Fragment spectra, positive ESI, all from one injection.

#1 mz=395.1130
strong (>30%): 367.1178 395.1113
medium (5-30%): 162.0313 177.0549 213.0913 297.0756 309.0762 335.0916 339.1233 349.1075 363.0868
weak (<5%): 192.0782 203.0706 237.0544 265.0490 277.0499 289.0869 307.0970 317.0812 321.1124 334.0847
Ion formula C22H19O7+; adduct and structure open. (p = 1.00). CE 27.5.
Peak assignments: 395.1113 C22H19O7+ (precursor) | 367.1178 C21H19O6+ | 363.0868 C21H15O6+ | 349.1075 C21H17O5+ | 339.1233 C20H19O5+ | 335.0916 C20H15O5+ | 321.1124 C20H17O4+ | 317.0812 C20H13O4+ | 309.0762 C18H13O5+ | 307.0970 C19H15O4+ | 297.0756 C17H13O5+ | 289.0869 C19H13O3+ | 277.0499 C17H9O4+ | 265.0490 C16H9O4+ | 237.0544 C15H9O3+ | 213.0913 C14H13O2+ | 203.0706 C12H11O3+ | 177.0549 C10H9O3+

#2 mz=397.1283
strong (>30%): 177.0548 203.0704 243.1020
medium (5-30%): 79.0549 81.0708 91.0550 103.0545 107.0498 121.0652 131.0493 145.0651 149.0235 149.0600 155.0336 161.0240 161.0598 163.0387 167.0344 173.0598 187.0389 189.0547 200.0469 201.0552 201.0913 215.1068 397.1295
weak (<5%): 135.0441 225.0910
Tentative composition C22H21O7+. (p = 0.83). CE 27.5.
Peak assignments: 397.1295 C22H21O7+ (precursor) | 243.1020 C15H15O3+ | 225.0910 C15H13O2+ | 215.1068 C14H15O2+ | 203.0704 C12H11O3+ | 201.0913 C13H13O2+ | 201.0552 C12H9O3+ | 200.0469 C12H8O3+• | 189.0547 C11H9O3+ | 187.0389 C11H7O3+ | 177.0548 C10H9O3+ | 173.0598 C11H9O2+ | 167.0344 C8H7O4+ | 163.0387 C9H7O3+ | 161.0598 C10H9O2+ | 161.0240 C9H5O3+ | 155.0336 C7H7O4+ | 149.0600 C9H9O2+ | 149.0235 C8H5O3+ | 145.0651 C10H9O+ | 135.0441 C8H7O2+ | 131.0493 C9H7O+ | 121.0652 C8H9O+ | 107.0498 C7H7O+ | 103.0545 C8H7+ | 91.0550 C7H7+ | 81.0708 C6H9+ | 79.0549 C6H7+

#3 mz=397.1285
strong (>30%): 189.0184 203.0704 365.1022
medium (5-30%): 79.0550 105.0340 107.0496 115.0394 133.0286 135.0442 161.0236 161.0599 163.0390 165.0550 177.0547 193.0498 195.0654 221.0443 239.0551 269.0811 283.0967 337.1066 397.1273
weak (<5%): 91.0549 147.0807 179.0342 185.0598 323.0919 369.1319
C22H21O7+; most likely C22H20O7 as [M+H]+. No structure assigned. (p = 0.97). CE 27.5.
Peak assignments: 397.1273 C22H21O7+ (precursor) | 365.1022 C21H17O6+ | 337.1066 C20H17O5+ | 323.0919 C19H15O5+ | 283.0967 C17H15O4+ | 269.0811 C16H13O4+ | 239.0551 C11H11O6+ | 221.0443 C11H9O5+ | 203.0704 C12H11O3+ | 195.0654 C10H11O4+ | 193.0498 C10H9O4+ | 185.0598 C12H9O2+ | 179.0342 C9H7O4+ | 177.0547 C10H9O3+ | 165.0550 C9H9O3+ | 163.0390 C9H7O3+ | 161.0599 C10H9O2+ | 161.0236 C9H5O3+ | 147.0807 C10H11O+ | 135.0442 C8H7O2+ | 133.0286 C8H5O2+ | 115.0394 C5H7O3+ | 107.0496 C7H7O+ | 105.0340 C7H5O+ | 91.0549 C7H7+ | 79.0550 C6H7+
Chance of each structure for C22H20O7 [M+H]+: COC1=CC2(OCC3Oc4c(ccc5c4C=CC(C)(C)O5)C(=O)C32)C(=O)CC1=O (22%) | not listed (78%)

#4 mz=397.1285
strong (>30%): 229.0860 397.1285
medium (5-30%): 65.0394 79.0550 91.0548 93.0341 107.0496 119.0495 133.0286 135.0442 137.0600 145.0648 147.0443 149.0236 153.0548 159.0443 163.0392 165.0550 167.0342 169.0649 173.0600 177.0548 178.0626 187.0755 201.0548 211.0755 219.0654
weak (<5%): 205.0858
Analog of Amorphigenin (C=C(CO)C1Cc2c(ccc3c2OC2COc4cc(OC)c(OC)cc4C2C3=O)O1); mass difference -14.0157, -CH2. So [M+H]+ of C22H20O7. Most simply one CH2 fewer (demethylated form or lower homolog), position undetermined. The formula is firmer than the structure. CE 27.5.
Peak assignments: 397.1285 C22H21O7+ (precursor) | 229.0860 C14H13O3+ | 219.0654 C12H11O4+ | 211.0755 C14H11O2+ | 201.0548 C12H9O3+ | 187.0755 C12H11O2+ | 178.0626 C10H10O3+• | 177.0548 C10H9O3+ | 173.0600 C11H9O2+ | 169.0649 C12H9O+ | 167.0342 C8H7O4+ | 165.0550 C9H9O3+ | 163.0392 C9H7O3+ | 159.0443 C10H7O2+ | 153.0548 C8H9O3+ | 149.0236 C8H5O3+ | 147.0443 C9H7O2+ | 145.0648 C10H9O+ | 137.0600 C8H9O2+ | 135.0442 C8H7O2+ | 133.0286 C8H5O2+ | 119.0495 C8H7O+ | 107.0496 C7H7O+ | 93.0341 C6H5O+ | 91.0548 C7H7+ | 79.0550 C6H7+ | 65.0394 C5H5+

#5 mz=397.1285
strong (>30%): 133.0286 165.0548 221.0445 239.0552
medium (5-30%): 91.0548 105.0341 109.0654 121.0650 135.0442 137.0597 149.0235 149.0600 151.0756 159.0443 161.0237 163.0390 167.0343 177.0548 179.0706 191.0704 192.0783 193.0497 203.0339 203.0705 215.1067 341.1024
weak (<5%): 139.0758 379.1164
Ion formula C22H21O7+; adduct and structure open. (p = 1.00). CE 27.5.
Peak assignments: 341.1024 C19H17O6+ | 239.0552 C11H11O6+ | 221.0445 C11H9O5+ | 215.1067 C14H15O2+ | 203.0705 C12H11O3+ | 203.0339 C11H7O4+ | 193.0497 C10H9O4+ | 191.0704 C11H11O3+ | 179.0706 C10H11O3+ | 177.0548 C10H9O3+ | 167.0343 C8H7O4+ | 165.0548 C9H9O3+ | 163.0390 C9H7O3+ | 161.0237 C9H5O3+ | 159.0443 C10H7O2+ | 151.0756 C9H11O2+ | 149.0600 C9H9O2+ | 149.0235 C8H5O3+ | 139.0758 C8H11O2+ | 137.0597 C8H9O2+ | 135.0442 C8H7O2+ | 133.0286 C8H5O2+ | 121.0650 C8H9O+ | 109.0654 C7H9O+ | 105.0341 C7H5O+ | 91.0548 C7H7+

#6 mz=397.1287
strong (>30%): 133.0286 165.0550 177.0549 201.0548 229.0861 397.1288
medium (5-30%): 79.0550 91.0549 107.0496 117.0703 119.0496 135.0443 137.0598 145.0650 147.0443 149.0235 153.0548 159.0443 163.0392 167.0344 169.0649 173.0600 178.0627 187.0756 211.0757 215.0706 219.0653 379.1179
Level 3: related to the [M+H]+ ion of Amorphigenin, C=C(CO)C1Cc2c(ccc3c2OC2COc4cc(OC)c(OC)cc4C2C3=O)O1, with -CH2 (-14.0157 Da). That gives C22H20O7 ([M+H]+). Most simply one CH2 fewer (demethylated form or lower homolog), position undetermined. The scaffold is a hypothesis. CE 27.5.
Peak assignments: 397.1288 C22H21O7+ (precursor) | 379.1179 C22H19O6+ | 229.0861 C14H13O3+ | 219.0653 C12H11O4+ | 215.0706 C13H11O3+ | 211.0757 C14H11O2+ | 201.0548 C12H9O3+ | 187.0756 C12H11O2+ | 178.0627 C10H10O3+• | 177.0549 C10H9O3+ | 173.0600 C11H9O2+ | 169.0649 C12H9O+ | 167.0344 C8H7O4+ | 165.0550 C9H9O3+ | 163.0392 C9H7O3+ | 159.0443 C10H7O2+ | 153.0548 C8H9O3+ | 149.0235 C8H5O3+ | 147.0443 C9H7O2+ | 145.0650 C10H9O+ | 137.0598 C8H9O2+ | 135.0443 C8H7O2+ | 133.0286 C8H5O2+ | 119.0496 C8H7O+ | 117.0703 C9H9+ | 107.0496 C7H7O+ | 91.0549 C7H7+ | 79.0550 C6H7+

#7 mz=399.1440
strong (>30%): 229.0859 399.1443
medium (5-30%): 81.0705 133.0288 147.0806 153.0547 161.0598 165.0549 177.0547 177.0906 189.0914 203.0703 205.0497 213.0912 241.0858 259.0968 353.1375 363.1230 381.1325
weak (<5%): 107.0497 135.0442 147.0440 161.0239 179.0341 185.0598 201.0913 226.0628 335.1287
C22H23O7+; most likely C22H22O7 as [M+H]+. No structure assigned. (p = 0.95). CE 27.5.
Peak assignments: 399.1443 C22H23O7+ (precursor) | 363.1230 C22H19O5+ | 335.1287 C21H19O4+ | 259.0968 C15H15O4+ | 241.0858 C15H13O3+ | 229.0859 C14H13O3+ | 226.0628 C14H10O3+• | 213.0912 C14H13O2+ | 205.0497 C11H9O4+ | 203.0703 C12H11O3+ | 201.0913 C13H13O2+ | 189.0914 C12H13O2+ | 185.0598 C12H9O2+ | 179.0341 C9H7O4+ | 177.0906 C11H13O2+ | 177.0547 C10H9O3+ | 165.0549 C9H9O3+ | 161.0598 C10H9O2+ | 161.0239 C9H5O3+ | 153.0547 C8H9O3+ | 147.0806 C10H11O+ | 147.0440 C9H7O2+ | 135.0442 C8H7O2+ | 133.0288 C8H5O2+ | 107.0497 C7H7O+ | 81.0705 C6H9+

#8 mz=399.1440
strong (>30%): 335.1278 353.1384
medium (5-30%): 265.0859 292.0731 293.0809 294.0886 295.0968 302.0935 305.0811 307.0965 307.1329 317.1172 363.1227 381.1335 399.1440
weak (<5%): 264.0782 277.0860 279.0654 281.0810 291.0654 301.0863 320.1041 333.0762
C22H23O7+; most likely C22H22O7 as [M+H]+. No structure assigned. (p = 0.91). CE 27.5.
Peak assignments: 399.1440 C22H23O7+ (precursor) | 381.1335 C22H21O6+ | 363.1227 C22H19O5+ | 353.1384 C21H21O5+ | 335.1278 C21H19O4+ | 333.0762 C20H13O5+ | 317.1172 C21H17O3+ | 307.1329 C20H19O3+ | 307.0965 C19H15O4+ | 305.0811 C19H13O4+ | 301.0863 C20H13O3+ | 295.0968 C18H15O4+ | 293.0809 C18H13O4+ | 281.0810 C17H13O4+ | 279.0654 C17H11O4+ | 277.0860 C18H13O3+ | 265.0859 C17H13O3+

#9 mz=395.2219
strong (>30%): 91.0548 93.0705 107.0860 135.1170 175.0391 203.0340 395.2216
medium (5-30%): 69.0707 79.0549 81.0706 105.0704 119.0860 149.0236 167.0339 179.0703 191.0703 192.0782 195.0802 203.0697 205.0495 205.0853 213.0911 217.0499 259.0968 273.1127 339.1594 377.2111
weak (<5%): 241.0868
Ion formula C25H31O4+; adduct and structure open. (p = 0.99). CE 27.5.
Peak assignments: 395.2216 C25H31O4+ (precursor) | 377.2111 C25H29O3+ | 339.1594 C21H23O4+ | 273.1127 C16H17O4+ | 259.0968 C15H15O4+ | 241.0868 C15H13O3+ | 217.0499 C12H9O4+ | 213.0911 C14H13O2+ | 205.0853 C12H13O3+ | 205.0495 C11H9O4+ | 203.0697 C12H11O3+ | 203.0340 C11H7O4+ | 195.0802 C14H11O+ | 192.0782 C11H12O3+• | 191.0703 C11H11O3+ | 179.0703 C10H11O3+ | 175.0391 C10H7O3+ | 167.0339 C8H7O4+ | 149.0236 C8H5O3+ | 135.1170 C10H15+ | 119.0860 C9H11+ | 107.0860 C8H11+ | 105.0704 C8H9+ | 93.0705 C7H9+ | 91.0548 C7H7+ | 81.0706 C6H9+ | 79.0549 C6H7+ | 69.0707 C5H9+

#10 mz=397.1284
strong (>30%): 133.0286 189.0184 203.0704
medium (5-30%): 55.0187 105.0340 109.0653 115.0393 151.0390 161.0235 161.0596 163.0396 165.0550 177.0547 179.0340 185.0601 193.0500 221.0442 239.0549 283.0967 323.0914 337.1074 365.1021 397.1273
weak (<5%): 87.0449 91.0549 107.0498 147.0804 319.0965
Ion formula C22H21O7+; adduct and structure open. (p = 1.00). CE 27.5.
Peak assignments: 397.1273 C22H21O7+ (precursor) | 365.1021 C21H17O6+ | 337.1074 C20H17O5+ | 323.0914 C19H15O5+ | 319.0965 C20H15O4+ | 283.0967 C17H15O4+ | 239.0549 C11H11O6+ | 221.0442 C11H9O5+ | 203.0704 C12H11O3+ | 193.0500 C10H9O4+ | 185.0601 C12H9O2+ | 179.0340 C9H7O4+ | 177.0547 C10H9O3+ | 165.0550 C9H9O3+ | 163.0396 C9H7O3+ | 161.0596 C10H9O2+ | 161.0235 C9H5O3+ | 151.0390 C8H7O3+ | 147.0804 C10H11O+ | 133.0286 C8H5O2+ | 115.0393 C5H7O3+ | 109.0653 C7H9O+ | 107.0498 C7H7O+ | 105.0340 C7H5O+ | 91.0549 C7H7+ | 87.0449 C4H7O2+ | 55.0187 C3H3O+

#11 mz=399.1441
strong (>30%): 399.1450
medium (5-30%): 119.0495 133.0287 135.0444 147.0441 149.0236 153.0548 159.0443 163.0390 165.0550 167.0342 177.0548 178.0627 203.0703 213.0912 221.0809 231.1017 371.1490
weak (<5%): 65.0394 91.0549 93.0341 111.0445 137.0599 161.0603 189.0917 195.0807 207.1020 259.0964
Ion formula C22H23O7+; adduct and structure open. Class: Isoflavonoids. (p = 1.00). CE 27.5.
Peak assignments: 399.1450 C22H23O7+ (precursor) | 371.1490 C21H23O6+ | 259.0964 C15H15O4+ | 231.1017 C14H15O3+ | 221.0809 C12H13O4+ | 213.0912 C14H13O2+ | 207.1020 C12H15O3+ | 203.0703 C12H11O3+ | 195.0807 C14H11O+ | 189.0917 C12H13O2+ | 178.0627 C10H10O3+• | 177.0548 C10H9O3+ | 167.0342 C8H7O4+ | 165.0550 C9H9O3+ | 163.0390 C9H7O3+ | 161.0603 C10H9O2+ | 159.0443 C10H7O2+ | 153.0548 C8H9O3+ | 149.0236 C8H5O3+ | 147.0441 C9H7O2+ | 137.0599 C8H9O2+ | 135.0444 C8H7O2+ | 133.0287 C8H5O2+ | 119.0495 C8H7O+ | 111.0445 C6H7O2+ | 93.0341 C6H5O+ | 91.0549 C7H7+ | 65.0394 C5H5+

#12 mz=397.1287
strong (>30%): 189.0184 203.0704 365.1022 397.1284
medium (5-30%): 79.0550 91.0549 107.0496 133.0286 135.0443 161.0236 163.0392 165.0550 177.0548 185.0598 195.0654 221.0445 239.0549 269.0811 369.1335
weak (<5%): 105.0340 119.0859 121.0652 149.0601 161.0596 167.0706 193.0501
Ion formula C22H21O7+; adduct and structure open. (p = 1.00). CE 27.5.
Peak assignments: 397.1284 C22H21O7+ (precursor) | 369.1335 C21H21O6+ | 365.1022 C21H17O6+ | 269.0811 C16H13O4+ | 239.0549 C11H11O6+ | 221.0445 C11H9O5+ | 203.0704 C12H11O3+ | 195.0654 C10H11O4+ | 193.0501 C10H9O4+ | 185.0598 C12H9O2+ | 177.0548 C10H9O3+ | 167.0706 C9H11O3+ | 165.0550 C9H9O3+ | 163.0392 C9H7O3+ | 161.0596 C10H9O2+ | 161.0236 C9H5O3+ | 149.0601 C9H9O2+ | 135.0443 C8H7O2+ | 133.0286 C8H5O2+ | 121.0652 C8H9O+ | 119.0859 C9H11+ | 107.0496 C7H7O+ | 105.0340 C7H5O+ | 91.0549 C7H7+ | 79.0550 C6H7+

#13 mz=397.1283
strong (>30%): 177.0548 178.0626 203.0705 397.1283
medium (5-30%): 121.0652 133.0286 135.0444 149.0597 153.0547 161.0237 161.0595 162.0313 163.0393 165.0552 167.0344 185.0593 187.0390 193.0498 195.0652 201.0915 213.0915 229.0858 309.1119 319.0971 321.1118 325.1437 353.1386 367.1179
C22H21O7+; most likely C22H20O7 as [M+H]+. No structure assigned. (p = 0.82). CE 27.5.
Peak assignments: 397.1283 C22H21O7+ (precursor) | 367.1179 C21H19O6+ | 353.1386 C21H21O5+ | 325.1437 C20H21O4+ | 321.1118 C20H17O4+ | 319.0971 C20H15O4+ | 309.1119 C19H17O4+ | 229.0858 C14H13O3+ | 213.0915 C14H13O2+ | 203.0705 C12H11O3+ | 201.0915 C13H13O2+ | 195.0652 C10H11O4+ | 193.0498 C10H9O4+ | 187.0390 C11H7O3+ | 185.0593 C12H9O2+ | 178.0626 C10H10O3+• | 177.0548 C10H9O3+ | 167.0344 C8H7O4+ | 165.0552 C9H9O3+ | 163.0393 C9H7O3+ | 161.0595 C10H9O2+ | 161.0237 C9H5O3+ | 153.0547 C8H9O3+ | 149.0597 C9H9O2+ | 135.0444 C8H7O2+ | 133.0286 C8H5O2+ | 121.0652 C8H9O+

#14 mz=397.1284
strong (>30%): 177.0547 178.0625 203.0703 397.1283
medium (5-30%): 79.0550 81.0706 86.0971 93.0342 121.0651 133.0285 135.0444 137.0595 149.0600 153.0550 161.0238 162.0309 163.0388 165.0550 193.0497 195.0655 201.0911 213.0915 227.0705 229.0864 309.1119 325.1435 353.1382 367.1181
C22H21O7+; most likely C22H20O7 as [M+H]+. No structure assigned. (p = 0.82). CE 27.5.
Peak assignments: 397.1283 C22H21O7+ (precursor) | 367.1181 C21H19O6+ | 353.1382 C21H21O5+ | 325.1435 C20H21O4+ | 309.1119 C19H17O4+ | 229.0864 C14H13O3+ | 227.0705 C14H11O3+ | 213.0915 C14H13O2+ | 203.0703 C12H11O3+ | 201.0911 C13H13O2+ | 195.0655 C10H11O4+ | 193.0497 C10H9O4+ | 178.0625 C10H10O3+• | 177.0547 C10H9O3+ | 165.0550 C9H9O3+ | 163.0388 C9H7O3+ | 162.0309 C9H6O3+• | 161.0238 C9H5O3+ | 153.0550 C8H9O3+ | 149.0600 C9H9O2+ | 137.0595 C8H9O2+ | 135.0444 C8H7O2+ | 133.0285 C8H5O2+ | 121.0651 C8H9O+ | 93.0342 C6H5O+ | 81.0706 C6H9+ | 79.0550 C6H7+

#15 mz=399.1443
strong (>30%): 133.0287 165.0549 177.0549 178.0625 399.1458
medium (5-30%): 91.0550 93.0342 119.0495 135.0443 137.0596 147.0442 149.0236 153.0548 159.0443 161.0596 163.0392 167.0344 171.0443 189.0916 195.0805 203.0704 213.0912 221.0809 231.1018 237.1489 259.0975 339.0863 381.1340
Ion formula C22H23O7+; adduct and structure open. Class: Isoflavonoids. (p = 1.00). CE 27.5.
Peak assignments: 399.1458 C22H23O7+ (precursor) | 381.1340 C22H21O6+ | 339.0863 C19H15O6+ | 259.0975 C15H15O4+ | 231.1018 C14H15O3+ | 221.0809 C12H13O4+ | 213.0912 C14H13O2+ | 203.0704 C12H11O3+ | 195.0805 C14H11O+ | 189.0916 C12H13O2+ | 178.0625 C10H10O3+• | 177.0549 C10H9O3+ | 171.0443 C11H7O2+ | 167.0344 C8H7O4+ | 165.0549 C9H9O3+ | 163.0392 C9H7O3+ | 161.0596 C10H9O2+ | 159.0443 C10H7O2+ | 153.0548 C8H9O3+ | 149.0236 C8H5O3+ | 147.0442 C9H7O2+ | 137.0596 C8H9O2+ | 135.0443 C8H7O2+ | 133.0287 C8H5O2+ | 119.0495 C8H7O+ | 93.0342 C6H5O+ | 91.0550 C7H7+

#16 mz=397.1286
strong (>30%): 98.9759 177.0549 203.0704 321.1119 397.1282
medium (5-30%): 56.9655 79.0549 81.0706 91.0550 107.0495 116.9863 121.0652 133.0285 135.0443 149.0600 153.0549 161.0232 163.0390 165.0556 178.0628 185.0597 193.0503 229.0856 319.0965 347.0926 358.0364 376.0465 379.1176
C22H21O7+; most likely C22H20O7 as [M+H]+. No structure assigned. (p = 0.84). CE 27.5.
Peak assignments: 397.1282 C22H21O7+ (precursor) | 379.1176 C22H19O6+ | 347.0926 C21H15O5+ | 321.1119 C20H17O4+ | 319.0965 C20H15O4+ | 229.0856 C14H13O3+ | 203.0704 C12H11O3+ | 193.0503 C10H9O4+ | 185.0597 C12H9O2+ | 178.0628 C10H10O3+• | 177.0549 C10H9O3+ | 165.0556 C9H9O3+ | 163.0390 C9H7O3+ | 161.0232 C9H5O3+ | 153.0549 C8H9O3+ | 149.0600 C9H9O2+ | 135.0443 C8H7O2+ | 133.0285 C8H5O2+ | 121.0652 C8H9O+ | 107.0495 C7H7O+ | 91.0550 C7H7+ | 81.0706 C6H9+ | 79.0549 C6H7+
Chance of each structure for C22H20O7 [M+H]+: COC1=CC2(OCC3Oc4c(ccc5c4C=CC(C)(C)O5)C(=O)C32)C(=O)CC1=O (16%) | not listed (84%)

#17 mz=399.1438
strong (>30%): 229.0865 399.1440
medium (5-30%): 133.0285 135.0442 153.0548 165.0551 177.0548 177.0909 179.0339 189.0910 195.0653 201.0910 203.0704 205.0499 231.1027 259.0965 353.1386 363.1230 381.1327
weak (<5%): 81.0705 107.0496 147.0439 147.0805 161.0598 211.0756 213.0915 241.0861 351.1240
Ion formula C22H23O7+; adduct and structure open. (p = 1.00). CE 27.5.
Peak assignments: 399.1440 C22H23O7+ (precursor) | 381.1327 C22H21O6+ | 363.1230 C22H19O5+ | 353.1386 C21H21O5+ | 351.1240 C21H19O5+ | 259.0965 C15H15O4+ | 241.0861 C15H13O3+ | 231.1027 C14H15O3+ | 229.0865 C14H13O3+ | 213.0915 C14H13O2+ | 211.0756 C14H11O2+ | 205.0499 C11H9O4+ | 203.0704 C12H11O3+ | 201.0910 C13H13O2+ | 195.0653 C10H11O4+ | 189.0910 C12H13O2+ | 179.0339 C9H7O4+ | 177.0909 C11H13O2+ | 177.0548 C10H9O3+ | 165.0551 C9H9O3+ | 161.0598 C10H9O2+ | 153.0548 C8H9O3+ | 147.0805 C10H11O+ | 147.0439 C9H7O2+ | 135.0442 C8H7O2+ | 133.0285 C8H5O2+ | 107.0496 C7H7O+ | 81.0705 C6H9+

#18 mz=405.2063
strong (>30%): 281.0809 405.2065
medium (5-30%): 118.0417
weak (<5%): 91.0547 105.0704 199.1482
Tentative composition C26H29O4+. (p = 0.89). CE 27.5.
Peak assignments: 405.2065 C26H29O4+ (precursor) | 281.0809 C17H13O4+ | 199.1482 C15H19+ | 105.0704 C8H9+ | 91.0547 C7H7+

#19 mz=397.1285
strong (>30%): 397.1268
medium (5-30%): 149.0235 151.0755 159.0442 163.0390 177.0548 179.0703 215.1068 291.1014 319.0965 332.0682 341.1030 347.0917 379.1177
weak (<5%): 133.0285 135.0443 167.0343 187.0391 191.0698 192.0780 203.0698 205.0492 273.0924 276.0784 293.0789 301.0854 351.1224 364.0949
Ion formula C22H21O7+; adduct and structure open. (p = 1.00). CE 27.5.
Peak assignments: 397.1268 C22H21O7+ (precursor) | 379.1177 C22H19O6+ | 364.0949 C21H16O6+• | 351.1224 C21H19O5+ | 347.0917 C21H15O5+ | 341.1030 C19H17O6+ | 332.0682 C20H12O5+• | 319.0965 C20H15O4+ | 301.0854 C20H13O3+ | 291.1014 C19H15O3+ | 276.0784 C18H12O3+• | 273.0924 C19H13O2+ | 215.1068 C14H15O2+ | 205.0492 C11H9O4+ | 203.0698 C12H11O3+ | 192.0780 C11H12O3+• | 191.0698 C11H11O3+ | 187.0391 C11H7O3+ | 179.0703 C10H11O3+ | 177.0548 C10H9O3+ | 167.0343 C8H7O4+ | 163.0390 C9H7O3+ | 159.0442 C10H7O2+ | 151.0755 C9H11O2+ | 149.0235 C8H5O3+ | 135.0443 C8H7O2+ | 133.0285 C8H5O2+

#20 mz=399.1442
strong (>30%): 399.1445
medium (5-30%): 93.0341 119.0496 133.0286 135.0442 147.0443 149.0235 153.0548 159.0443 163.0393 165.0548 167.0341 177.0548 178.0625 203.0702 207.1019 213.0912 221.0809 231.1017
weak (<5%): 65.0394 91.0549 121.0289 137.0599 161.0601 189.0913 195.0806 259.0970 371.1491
Ion formula C22H23O7+; adduct and structure open. (p = 1.00). CE 27.5.
Peak assignments: 399.1445 C22H23O7+ (precursor) | 371.1491 C21H23O6+ | 259.0970 C15H15O4+ | 231.1017 C14H15O3+ | 221.0809 C12H13O4+ | 213.0912 C14H13O2+ | 207.1019 C12H15O3+ | 203.0702 C12H11O3+ | 195.0806 C14H11O+ | 189.0913 C12H13O2+ | 178.0625 C10H10O3+• | 177.0548 C10H9O3+ | 167.0341 C8H7O4+ | 165.0548 C9H9O3+ | 163.0393 C9H7O3+ | 161.0601 C10H9O2+ | 159.0443 C10H7O2+ | 153.0548 C8H9O3+ | 149.0235 C8H5O3+ | 147.0443 C9H7O2+ | 137.0599 C8H9O2+ | 135.0442 C8H7O2+ | 133.0286 C8H5O2+ | 121.0289 C7H5O2+ | 119.0496 C8H7O+ | 93.0341 C6H5O+ | 91.0549 C7H7+ | 65.0394 C5H5+

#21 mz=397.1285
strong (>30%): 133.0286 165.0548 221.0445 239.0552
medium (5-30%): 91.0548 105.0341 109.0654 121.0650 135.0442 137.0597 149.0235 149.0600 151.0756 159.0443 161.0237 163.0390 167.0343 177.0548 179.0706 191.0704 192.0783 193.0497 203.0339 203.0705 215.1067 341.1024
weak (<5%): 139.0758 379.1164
Ion formula C22H21O7+; adduct and structure open. (p = 1.00). CE 27.5.
Peak assignments: 341.1024 C19H17O6+ | 239.0552 C11H11O6+ | 221.0445 C11H9O5+ | 215.1067 C14H15O2+ | 203.0705 C12H11O3+ | 203.0339 C11H7O4+ | 193.0497 C10H9O4+ | 191.0704 C11H11O3+ | 179.0706 C10H11O3+ | 177.0548 C10H9O3+ | 167.0343 C8H7O4+ | 165.0548 C9H9O3+ | 163.0390 C9H7O3+ | 161.0237 C9H5O3+ | 159.0443 C10H7O2+ | 151.0756 C9H11O2+ | 149.0600 C9H9O2+ | 149.0235 C8H5O3+ | 139.0758 C8H11O2+ | 137.0597 C8H9O2+ | 135.0442 C8H7O2+ | 133.0286 C8H5O2+ | 121.0650 C8H9O+ | 109.0654 C7H9O+ | 105.0341 C7H5O+ | 91.0548 C7H7+

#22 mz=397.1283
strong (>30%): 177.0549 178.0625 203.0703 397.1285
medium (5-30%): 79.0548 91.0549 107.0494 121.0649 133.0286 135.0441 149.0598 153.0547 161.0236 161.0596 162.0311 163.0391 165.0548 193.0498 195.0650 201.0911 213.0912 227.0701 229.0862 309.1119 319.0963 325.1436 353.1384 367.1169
C22H21O7+; most likely C22H20O7 as [M+H]+. No structure assigned. (p = 0.82). CE 27.5.
Peak assignments: 397.1285 C22H21O7+ (precursor) | 353.1384 C21H21O5+ | 325.1436 C20H21O4+ | 319.0963 C20H15O4+ | 309.1119 C19H17O4+ | 229.0862 C14H13O3+ | 227.0701 C14H11O3+ | 213.0912 C14H13O2+ | 203.0703 C12H11O3+ | 201.0911 C13H13O2+ | 195.0650 C10H11O4+ | 193.0498 C10H9O4+ | 178.0625 C10H10O3+• | 177.0549 C10H9O3+ | 165.0548 C9H9O3+ | 163.0391 C9H7O3+ | 161.0596 C10H9O2+ | 161.0236 C9H5O3+ | 153.0547 C8H9O3+ | 149.0598 C9H9O2+ | 135.0441 C8H7O2+ | 133.0286 C8H5O2+ | 121.0649 C8H9O+ | 107.0494 C7H7O+ | 91.0549 C7H7+ | 79.0548 C6H7+

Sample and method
Organism listed for the study: Amorpha fruticosa
MS platform: Q Exactive
Data set: Reference metabolome of Amorpha fruticosa, several tissues, redundant spectra removed
